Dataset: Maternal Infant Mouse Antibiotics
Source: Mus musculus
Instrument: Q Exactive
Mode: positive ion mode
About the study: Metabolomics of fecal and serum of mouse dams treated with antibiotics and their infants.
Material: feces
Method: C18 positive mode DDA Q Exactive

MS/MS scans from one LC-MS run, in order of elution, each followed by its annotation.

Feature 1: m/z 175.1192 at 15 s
strong (>30%): 60.0561 70.0655 [C4H8N+] 116.0707 [C5H10NO2+] 149.0123 159.0766 175.1192 [C6H15N4O2+ precursor]
medium (5-30%): 56.9653 72.0811 [C4H10N+] 84.0810 [C5H10N+] 87.0442 [C4H7O2+] 90.0551 [C3H8NO2+] 98.0601 [C5H8NO+] 101.0598 106.0500 112.0758 112.0870 [C5H10N3+] 113.0710 [C5H9N2O+] 115.0867 [C5H11N2O+] 128.1071 130.0501 130.0865 130.0976 [C5H12N3O+] 130.1228 131.0017 140.0708 140.1071 158.0816 158.0925 [C6H12N3O2+]
What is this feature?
Composition C6H15N4O2+; not identified further.

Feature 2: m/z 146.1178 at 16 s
strong (>30%): 100.1122 [C6H14N+] 146.1178 [C7H16NO2+ precursor]
medium (5-30%): 60.0813 84.0446 [C4H6NO+] 84.0810 [C5H10N+] 87.0442 101.1155 102.0551 [C4H8NO2+] 130.0501 130.0865 [C6H12NO2+]
weak (<5%): 72.0812 [C4H10N+] 128.1072 [C7H14NO+]
Which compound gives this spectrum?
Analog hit: a known compound | CC(O)CNC(C)C(=O)O | [M+H]+ | delta -1.9793 | +CH2 -O. 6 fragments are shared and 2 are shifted. Ion C7H16NO2+, neutral C7H15NO2. The scaffold is a hypothesis.

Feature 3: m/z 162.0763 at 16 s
strong (>30%): 84.0446 [C4H6NO+] 116.0707 [C5H10NO2+] 130.0500 [C5H8NO3+]
medium (5-30%): 56.0500 [C3H6N+] 133.0347 145.0497 [C6H9O4+] 162.0762 [C6H12NO4+ precursor]
weak (<5%): 85.0479 102.0551 [C4H8NO2+]
Which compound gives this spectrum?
Level 2: Glutamic acid gamma methyl ester | C6H11NO4 | [M+H]+ | COC(=O)CCC(N)C(=O)O

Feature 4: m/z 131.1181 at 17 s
strong (>30%): 86.0966 [C5H12N+] 114.0915 [C6H12NO+]
medium (5-30%): 69.0703 [C5H9+] 70.0655 [C4H8N+] 72.0447 [C3H6NO+] 72.0811 [C4H10N+] 84.0810 [C5H10N+] 131.1181 [C6H15N2O+ precursor]
weak (<5%): 115.0948
Best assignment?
Composition C6H15N2O+; not identified further.
Ranked candidates for C6H14N2O [M+H]+: 0.18 N-acetylputrescine, CC(=O)NCCCCN | 0.04 N-(5-aminopentyl)formamide, NCCCCCNC=O | 0.78 not listed

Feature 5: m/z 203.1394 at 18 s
strong (>30%): 100.0758 [C5H10NO+] 116.0708 [C5H10NO2+] 126.0552 [C6H8NO2+] 138.0552 203.1393 [C9H19N2O3+ precursor]
medium (5-30%): 60.0449 [C2H6NO+] 70.0655 [C4H8N+] 72.0812 [C4H10N+] 84.0446 [C4H6NO+] 84.0810 [C5H10N+] 88.0871 98.0602 [C5H8NO+] 114.0916 [C6H12NO+] 123.0793 126.0915 [C7H12NO+] 129.1024 [C6H13N2O+] 140.0708 [C7H10NO2+] 142.0865 [C7H12NO2+] 144.0658 [C6H10NO3+] 145.0498 158.0815 [C7H12NO3+] 158.1290 168.0657 181.9796 186.0615 186.0761 186.1126 [C9H16NO3+] 199.9902
Best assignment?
Composition C9H19N2O3+; not identified further.
